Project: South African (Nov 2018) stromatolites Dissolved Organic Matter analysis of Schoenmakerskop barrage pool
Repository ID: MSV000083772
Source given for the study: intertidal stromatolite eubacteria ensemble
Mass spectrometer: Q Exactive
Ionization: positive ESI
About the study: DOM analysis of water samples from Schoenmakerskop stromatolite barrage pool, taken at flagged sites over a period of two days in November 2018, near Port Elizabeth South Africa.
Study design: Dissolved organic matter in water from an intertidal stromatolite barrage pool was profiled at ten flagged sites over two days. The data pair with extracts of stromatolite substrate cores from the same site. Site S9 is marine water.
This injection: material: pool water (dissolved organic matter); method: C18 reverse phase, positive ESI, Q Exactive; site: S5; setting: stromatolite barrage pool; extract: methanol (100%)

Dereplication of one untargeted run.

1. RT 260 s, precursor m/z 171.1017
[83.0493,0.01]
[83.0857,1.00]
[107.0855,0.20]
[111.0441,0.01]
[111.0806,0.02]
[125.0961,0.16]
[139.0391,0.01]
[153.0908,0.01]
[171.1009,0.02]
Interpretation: The ion is C9H15O3+. Class: Lactones. Confidence 1.00.
Peak formulas, by exact mass: 171.1009 = C9H15O3+ (precursor) | 125.0961 = C8H13O+ | 107.0855 = C8H11+ | 83.0857 = C6H11+

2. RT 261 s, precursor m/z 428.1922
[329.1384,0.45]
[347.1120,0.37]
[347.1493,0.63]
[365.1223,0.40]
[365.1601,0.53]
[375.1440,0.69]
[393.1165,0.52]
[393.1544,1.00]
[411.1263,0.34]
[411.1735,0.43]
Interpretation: Likely formula C20H26O9 ([M+NH4]+, ion C20H30NO9+). Confidence 0.96.
Peak formulas, by exact mass: 393.1544 = C20H25O8+ | 375.1440 = C20H23O7+ | 365.1601 = C19H25O7+ | 365.1223 = C18H21O8+ | 347.1493 = C19H23O6+ | 347.1120 = C18H19O7+ | 329.1384 = C19H21O5+

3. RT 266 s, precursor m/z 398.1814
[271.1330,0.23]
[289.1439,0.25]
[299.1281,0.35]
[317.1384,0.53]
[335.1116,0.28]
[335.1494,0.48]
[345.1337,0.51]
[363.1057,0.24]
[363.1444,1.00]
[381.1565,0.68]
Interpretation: Likely formula C19H24O8 ([M+NH4]+, ion C19H28NO8+). Confidence 0.97.
Peak formulas, by exact mass: 363.1444 = C19H23O7+ | 345.1337 = C19H21O6+ | 335.1494 = C18H23O6+ | 335.1116 = C17H19O7+ | 317.1384 = C18H21O5+ | 299.1281 = C18H19O4+ | 289.1439 = C17H21O4+ | 271.1330 = C17H19O3+

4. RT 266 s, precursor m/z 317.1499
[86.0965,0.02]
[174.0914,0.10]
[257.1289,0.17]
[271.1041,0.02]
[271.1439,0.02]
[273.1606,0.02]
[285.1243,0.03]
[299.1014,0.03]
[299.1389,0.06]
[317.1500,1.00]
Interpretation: The ion is C17H21N2O4+. Confidence 0.96.
Peak formulas, by exact mass: 317.1500 = C17H21N2O4+ (precursor) | 299.1389 = C17H19N2O3+ | 285.1243 = C16H17N2O3+ | 273.1606 = C16H21N2O2+ | 271.1439 = C16H19N2O2+ | 257.1289 = C15H17N2O2+ | 174.0914 = C11H12NO+ | 86.0965 = C5H12N+

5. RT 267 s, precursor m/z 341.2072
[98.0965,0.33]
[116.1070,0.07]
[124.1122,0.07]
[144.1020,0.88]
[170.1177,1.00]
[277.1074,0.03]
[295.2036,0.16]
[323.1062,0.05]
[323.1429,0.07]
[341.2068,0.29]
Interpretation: [M+H]+ of C17H28N2O5: Perindoprilat, CCCC(NC(C)C(=O)N1C(C(=O)O)CC2CCCCC21)C(=O)O, or an isomer much like it. Confidence 0.95.
Candidates for C17H28N2O5 [M+H]+, with the chance of each: Perindoprilat, CCCC(NC(C)C(=O)N1C(C(=O)O)CC2CCCCC21)C(=O)O 0.95 | none of these 0.05
Peak formulas, by exact mass: 341.2068 = C17H29N2O5+ (precursor) | 170.1177 = C9H16NO2+ | 144.1020 = C7H14NO2+ | 124.1122 = C8H14N+ | 116.1070 = C6H14NO+ | 98.0965 = C6H12N+

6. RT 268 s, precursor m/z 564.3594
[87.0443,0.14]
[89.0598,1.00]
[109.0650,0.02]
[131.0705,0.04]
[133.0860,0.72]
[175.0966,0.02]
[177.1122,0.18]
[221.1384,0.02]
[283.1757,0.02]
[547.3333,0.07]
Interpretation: C24H50O13, [M+NH4]+: dodecaethylene glycol or an isomer (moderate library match). OCCOCCOCCOCCOCCOCCOCCOCCOCCOCCOCCOCCO. (Organic oxygen compounds / Organooxygen compounds).
Peak formulas, by exact mass: 547.3333 = C24H51O13+ | 221.1384 = C10H21O5+ | 177.1122 = C8H17O4+ | 175.0966 = C8H15O4+ | 131.0705 = C6H11O3+ | 89.0598 = C4H9O2+ | 87.0443 = C4H7O2+

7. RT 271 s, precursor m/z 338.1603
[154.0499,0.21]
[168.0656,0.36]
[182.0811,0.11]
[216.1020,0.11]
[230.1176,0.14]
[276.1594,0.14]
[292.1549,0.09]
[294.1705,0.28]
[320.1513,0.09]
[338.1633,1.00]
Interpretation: Unassigned.

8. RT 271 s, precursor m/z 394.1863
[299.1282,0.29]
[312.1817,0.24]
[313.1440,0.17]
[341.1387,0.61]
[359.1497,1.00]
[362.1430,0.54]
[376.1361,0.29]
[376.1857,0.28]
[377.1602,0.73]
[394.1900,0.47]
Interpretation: Likely formula C20H24O7 ([M+NH4]+, ion C20H28NO7+). Confidence 0.93.
Candidates for C20H24O7 [M+NH4]+, with the chance of each: Ailanthone, C=C1C(O)C2(O)OCC34C(CC5C(C)=CC(=O)C(O)C5(C)C23)OC(=O)CC14 0.19 | none of these 0.81
Peak formulas, by exact mass: 394.1900 = C20H28NO7+ (precursor) | 377.1602 = C20H25O7+ | 359.1497 = C20H23O6+ | 341.1387 = C20H21O5+ | 313.1440 = C19H21O4+ | 299.1282 = C18H19O4+

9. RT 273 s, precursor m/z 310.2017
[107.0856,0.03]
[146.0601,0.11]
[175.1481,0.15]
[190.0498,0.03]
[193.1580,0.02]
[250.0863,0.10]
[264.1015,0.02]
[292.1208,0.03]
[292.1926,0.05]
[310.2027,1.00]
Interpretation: The ion is C17H28NO4+. Confidence 0.94.
Peak formulas, by exact mass: 310.2027 = C17H28NO4+ (precursor) | 193.1580 = C13H21O+ | 175.1481 = C13H19+ | 146.0601 = C9H8NO+ | 107.0856 = C8H11+

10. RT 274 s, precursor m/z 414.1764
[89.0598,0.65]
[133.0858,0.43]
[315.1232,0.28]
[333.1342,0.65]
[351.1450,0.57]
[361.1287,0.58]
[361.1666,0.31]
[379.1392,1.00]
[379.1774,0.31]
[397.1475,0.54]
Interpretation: Likely formula C19H24O9 ([M+NH4]+, ion C19H28NO9+). Confidence 0.97.
Peak formulas, by exact mass: 379.1392 = C19H23O8+ | 361.1287 = C19H21O7+ | 333.1342 = C18H21O6+ | 315.1232 = C18H19O5+ | 89.0598 = C4H9O2+

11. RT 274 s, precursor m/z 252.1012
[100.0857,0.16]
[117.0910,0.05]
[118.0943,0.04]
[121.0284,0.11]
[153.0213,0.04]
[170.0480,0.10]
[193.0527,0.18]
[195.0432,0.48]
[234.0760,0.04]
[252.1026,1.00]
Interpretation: No confident match or formula.

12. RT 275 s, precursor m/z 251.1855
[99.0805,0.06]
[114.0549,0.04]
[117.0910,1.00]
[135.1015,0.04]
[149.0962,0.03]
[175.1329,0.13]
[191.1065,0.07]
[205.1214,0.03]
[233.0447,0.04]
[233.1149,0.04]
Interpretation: Likely formula C12H26O5 ([M+H]+, ion C12H27O5+). Class: Organooxygen compounds. Confidence 0.99.
Peak formulas, by exact mass: 175.1329 = C9H19O3+ | 135.1015 = C6H15O3+ | 117.0910 = C6H13O2+ | 99.0805 = C6H11O+

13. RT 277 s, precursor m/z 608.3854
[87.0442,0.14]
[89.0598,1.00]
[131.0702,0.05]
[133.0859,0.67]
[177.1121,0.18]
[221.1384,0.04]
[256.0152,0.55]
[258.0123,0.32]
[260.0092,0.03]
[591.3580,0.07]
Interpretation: Best structure, with high confidence: HO-PEG13-OH, OCCOCCOCCOCCOCCOCCOCCOCCOCCOCCOCCOCCOCCO (C26H54O14, [M+NH4]+). Class: Organooxygen compounds. Confidence 0.93.
Candidates for C26H54O14 [M+NH4]+, with the chance of each: HO-PEG13-OH, OCCOCCOCCOCCOCCOCCOCCOCCOCCOCCOCCOCCOCCO 0.93 | none of these 0.07
Peak formulas, by exact mass: 591.3580 = C26H55O14+ | 177.1121 = C8H17O4+ | 131.0702 = C6H11O3+ | 89.0598 = C4H9O2+ | 87.0442 = C4H7O2+

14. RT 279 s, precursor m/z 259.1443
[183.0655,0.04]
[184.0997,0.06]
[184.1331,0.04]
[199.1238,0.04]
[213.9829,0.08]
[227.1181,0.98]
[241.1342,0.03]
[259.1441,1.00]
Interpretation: Likely formula C15H18N2O2 ([M+H]+, ion C15H19N2O2+). Confidence 0.86.
Peak formulas, by exact mass: 259.1441 = C15H19N2O2+ (precursor) | 227.1181 = C14H15N2O+ | 199.1238 = C13H15N2+

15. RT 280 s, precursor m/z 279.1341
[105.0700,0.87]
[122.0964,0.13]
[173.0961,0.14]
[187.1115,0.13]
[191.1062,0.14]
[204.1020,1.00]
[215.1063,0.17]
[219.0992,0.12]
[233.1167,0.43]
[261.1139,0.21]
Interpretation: Likely formula C14H18N2O4 ([M+H]+, ion C14H19N2O4+). Class: Carboxylic acids and derivatives. Confidence 0.98.
Candidates for C14H18N2O4 [M+H]+, with the chance of each: 2-[[4-oxo-4-(2-phenylethylamino)butanoyl]amino]acetic acid, O=C(O)CNC(=O)CCC(=O)NCCc1ccccc1 (in silico) 0.21 | none of these 0.79
Peak formulas, by exact mass: 204.1020 = C12H14NO2+ | 191.1062 = C12H15O2+ | 187.1115 = C13H15O+ | 173.0961 = C12H13O+ | 122.0964 = C8H12N+ | 105.0700 = C8H9+

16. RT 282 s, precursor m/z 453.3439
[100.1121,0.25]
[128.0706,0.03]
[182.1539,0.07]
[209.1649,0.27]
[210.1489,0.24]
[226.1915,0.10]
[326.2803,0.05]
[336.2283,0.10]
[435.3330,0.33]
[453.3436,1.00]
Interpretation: The ion is C24H45N4O4+. Class: Lactams. Confidence 1.00.
Peak formulas, by exact mass: 453.3436 = C24H45N4O4+ (precursor) | 435.3330 = C24H43N4O3+ | 336.2283 = C18H30N3O3+ | 326.2803 = C18H36N3O2+ | 226.1915 = C12H24N3O+ | 210.1489 = C12H20NO2+ | 209.1649 = C12H21N2O+ | 182.1539 = C11H20NO+ | 128.0706 = C6H10NO2+ | 100.1121 = C6H14N+

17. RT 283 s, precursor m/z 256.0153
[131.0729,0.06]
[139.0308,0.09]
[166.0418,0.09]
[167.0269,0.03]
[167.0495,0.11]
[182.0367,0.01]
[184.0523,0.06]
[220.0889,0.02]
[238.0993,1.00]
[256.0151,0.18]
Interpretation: Unknown.

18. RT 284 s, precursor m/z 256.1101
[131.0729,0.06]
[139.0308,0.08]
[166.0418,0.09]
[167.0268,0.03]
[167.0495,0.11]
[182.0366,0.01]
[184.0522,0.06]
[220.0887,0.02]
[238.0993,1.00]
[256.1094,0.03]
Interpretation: [M+H]+ of C13H18ClNO2: Radafaxine, CC1NC(C)(C)COC1(O)c1cccc(Cl)c1, or an isomer much like it. Confidence 0.96.
Candidates for C13H18ClNO2 [M+H]+, with the chance of each: Radafaxine, CC1NC(C)(C)COC1(O)c1cccc(Cl)c1 0.10 | hydroxybupropion, CC(NC(C)(C)CO)C(=O)c1cccc(Cl)c1 0.03 | none of these 0.87
Peak formulas, by exact mass: 256.1094 = C13H19ClNO2+ (precursor) | 238.0993 = C13H17ClNO+ | 184.0522 = C9H11ClNO+ | 167.0495 = C9H10ClN+• | 166.0418 = C9H9ClN+ | 139.0308 = C8H8Cl+

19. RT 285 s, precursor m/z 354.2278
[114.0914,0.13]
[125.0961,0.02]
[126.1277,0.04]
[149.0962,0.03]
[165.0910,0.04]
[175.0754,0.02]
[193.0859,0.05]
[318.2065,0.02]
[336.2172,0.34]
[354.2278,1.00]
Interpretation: Likely formula C19H31NO5 ([M+H]+, ion C19H32NO5+). Confidence 0.96.
Peak formulas, by exact mass: 354.2278 = C19H32NO5+ (precursor) | 336.2172 = C19H30NO4+ | 318.2065 = C19H28NO3+ | 193.0859 = C11H13O3+ | 175.0754 = C11H11O2+ | 165.0910 = C10H13O2+ | 149.0962 = C10H13O+ | 126.1277 = C8H16N+ | 125.0961 = C8H13O+ | 114.0914 = C6H12NO+

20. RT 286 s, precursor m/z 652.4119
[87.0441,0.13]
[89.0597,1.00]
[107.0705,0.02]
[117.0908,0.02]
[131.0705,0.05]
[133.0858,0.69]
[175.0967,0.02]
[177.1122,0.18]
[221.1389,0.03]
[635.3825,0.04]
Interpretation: C28H58O15, [M+NH4]+: HO-PEG14-OH or an isomer (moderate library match). OCCOCCOCCOCCOCCOCCOCCOCCOCCOCCOCCOCCOCCOCCO.
Peak formulas, by exact mass: 221.1389 = C10H21O5+ | 177.1122 = C8H17O4+ | 175.0967 = C8H15O4+ | 131.0705 = C6H11O3+ | 117.0908 = C6H13O2+ | 89.0597 = C4H9O2+ | 87.0441 = C4H7O2+

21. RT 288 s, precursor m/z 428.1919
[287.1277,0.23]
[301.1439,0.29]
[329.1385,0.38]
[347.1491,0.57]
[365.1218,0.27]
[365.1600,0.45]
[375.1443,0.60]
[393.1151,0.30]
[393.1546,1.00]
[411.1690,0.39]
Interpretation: Likely formula C20H26O9 ([M+NH4]+, ion C20H30NO9+). Confidence 0.94.
Peak formulas, by exact mass: 393.1546 = C20H25O8+ | 375.1443 = C20H23O7+ | 365.1600 = C19H25O7+ | 347.1491 = C19H23O6+ | 329.1385 = C19H21O5+ | 301.1439 = C18H21O4+ | 287.1277 = C17H19O4+

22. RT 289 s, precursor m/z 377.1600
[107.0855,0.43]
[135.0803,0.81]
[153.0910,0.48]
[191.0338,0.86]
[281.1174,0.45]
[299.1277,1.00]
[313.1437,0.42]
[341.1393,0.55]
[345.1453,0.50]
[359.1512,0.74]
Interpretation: No confident match or formula.

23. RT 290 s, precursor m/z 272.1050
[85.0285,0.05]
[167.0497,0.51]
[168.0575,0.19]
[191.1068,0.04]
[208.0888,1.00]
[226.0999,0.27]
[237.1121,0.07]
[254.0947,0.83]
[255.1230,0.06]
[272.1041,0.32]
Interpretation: Likely formula C13H18ClNO3 ([M+H]+, ion C13H19ClNO3+). Class: Carboxylic acids and derivatives. Confidence 1.00.
Candidates for C13H18ClNO3 [M+H]+, with the chance of each: CCC(NC(C)C(O)c1ccc(Cl)cc1)C(=O)O 0.47 | CCC(NCC(O)c1ccc(Cl)c(C)c1)C(=O)O 0.03 | none of these 0.50
Peak formulas, by exact mass: 272.1041 = C13H19ClNO3+ (precursor) | 254.0947 = C13H17ClNO2+ | 226.0999 = C12H17ClNO+ | 208.0888 = C12H15ClN+ | 168.0575 = C9H11ClN+ | 167.0497 = C9H10ClN+• | 85.0285 = C4H5O2+

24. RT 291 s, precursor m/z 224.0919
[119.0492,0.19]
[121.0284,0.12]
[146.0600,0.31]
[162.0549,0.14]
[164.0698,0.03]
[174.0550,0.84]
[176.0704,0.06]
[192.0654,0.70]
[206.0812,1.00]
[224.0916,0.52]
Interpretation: Likely formula C11H13NO4 ([M+H]+, ion C11H14NO4+). Confidence 0.95.
Candidates for C11H13NO4 [M+H]+, with the chance of each: COC(=O)C1=CNC2OCC3(O)C=CC1C23 0.23 | COC(=O)C(CO)N=Cc1ccc(O)cc1 0.09 | COC(=O)C(CO)N=Cc1ccccc1O 0.05 | none of these 0.63
Peak formulas, by exact mass: 224.0916 = C11H14NO4+ (precursor) | 206.0812 = C11H12NO3+ | 192.0654 = C10H10NO3+ | 176.0704 = C10H10NO2+ | 174.0550 = C10H8NO2+ | 162.0549 = C9H8NO2+ | 146.0600 = C9H8NO+ | 121.0284 = C7H5O2+ | 119.0492 = C8H7O+

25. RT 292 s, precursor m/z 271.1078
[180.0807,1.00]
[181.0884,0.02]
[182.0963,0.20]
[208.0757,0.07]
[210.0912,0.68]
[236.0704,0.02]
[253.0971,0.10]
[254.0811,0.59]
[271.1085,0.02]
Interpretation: C15H14N2O3, seen as [M+H]+. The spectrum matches 10,11-Dihydro-10,11-dihydroxycarbamazepine, NC(=O)N1c2ccccc2C(O)C(O)c2ccccc21 (MSI level 2).
Peak formulas, by exact mass: 271.1085 = C15H15N2O3+ (precursor) | 254.0811 = C15H12NO3+ | 253.0971 = C15H13N2O2+ | 236.0704 = C15H10NO2+ | 210.0912 = C14H12NO+ | 208.0757 = C14H10NO+ | 182.0963 = C13H12N+ | 180.0807 = C13H10N+

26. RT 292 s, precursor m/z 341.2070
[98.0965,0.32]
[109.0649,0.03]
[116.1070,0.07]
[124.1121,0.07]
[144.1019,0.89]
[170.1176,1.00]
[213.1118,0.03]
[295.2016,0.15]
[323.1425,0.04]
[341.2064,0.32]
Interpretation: [M+H]+ of C17H28N2O5: Perindoprilat, CCCC(NC(C)C(=O)N1C(C(=O)O)CC2CCCCC21)C(=O)O, or an isomer much like it. Class: Carboxylic acids and derivatives. Confidence 0.96.
Candidates for C17H28N2O5 [M+H]+, with the chance of each: Perindoprilat, CCCC(NC(C)C(=O)N1C(C(=O)O)CC2CCCCC21)C(=O)O 0.96 | none of these 0.04
Peak formulas, by exact mass: 341.2064 = C17H29N2O5+ (precursor) | 295.2016 = C16H27N2O3+ | 170.1176 = C9H16NO2+ | 144.1019 = C7H14NO2+ | 124.1121 = C8H14N+ | 116.1070 = C6H14NO+ | 98.0965 = C6H12N+

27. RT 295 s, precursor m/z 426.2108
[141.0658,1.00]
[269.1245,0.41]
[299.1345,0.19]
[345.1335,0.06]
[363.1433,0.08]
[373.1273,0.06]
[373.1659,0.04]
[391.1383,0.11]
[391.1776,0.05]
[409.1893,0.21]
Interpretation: Unknown.

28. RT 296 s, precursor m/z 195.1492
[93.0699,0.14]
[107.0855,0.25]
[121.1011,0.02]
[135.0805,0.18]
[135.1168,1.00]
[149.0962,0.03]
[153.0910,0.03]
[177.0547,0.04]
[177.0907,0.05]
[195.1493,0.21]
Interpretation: The ion is C11H19N2O+. Confidence 1.00.
Peak formulas, by exact mass: 195.1493 = C11H19N2O+ (precursor) | 135.1168 = C10H15+ | 107.0855 = C8H11+ | 93.0699 = C7H9+

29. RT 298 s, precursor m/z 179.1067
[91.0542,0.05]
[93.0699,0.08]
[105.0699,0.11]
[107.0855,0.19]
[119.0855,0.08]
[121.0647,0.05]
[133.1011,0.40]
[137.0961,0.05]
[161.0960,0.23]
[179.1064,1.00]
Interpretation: The ion is C11H15O2+. Confidence 1.00.
Peak formulas, by exact mass: 179.1064 = C11H15O2+ (precursor) | 161.0960 = C11H13O+ | 137.0961 = C9H13O+ | 121.0647 = C8H9O+ | 119.0855 = C9H11+ | 107.0855 = C8H11+ | 105.0699 = C8H9+ | 93.0699 = C7H9+ | 91.0542 = C7H7+

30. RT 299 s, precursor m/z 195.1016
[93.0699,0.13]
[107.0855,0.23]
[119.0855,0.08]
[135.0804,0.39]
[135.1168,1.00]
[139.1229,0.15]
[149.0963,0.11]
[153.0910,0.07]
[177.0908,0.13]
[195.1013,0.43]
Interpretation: The ion is C11H15O3+. Confidence 0.99.
Peak formulas, by exact mass: 195.1013 = C11H15O3+ (precursor) | 177.0908 = C11H13O2+ | 153.0910 = C9H13O2+ | 149.0963 = C10H13O+ | 119.0855 = C9H11+ | 107.0855 = C8H11+ | 93.0699 = C7H9+
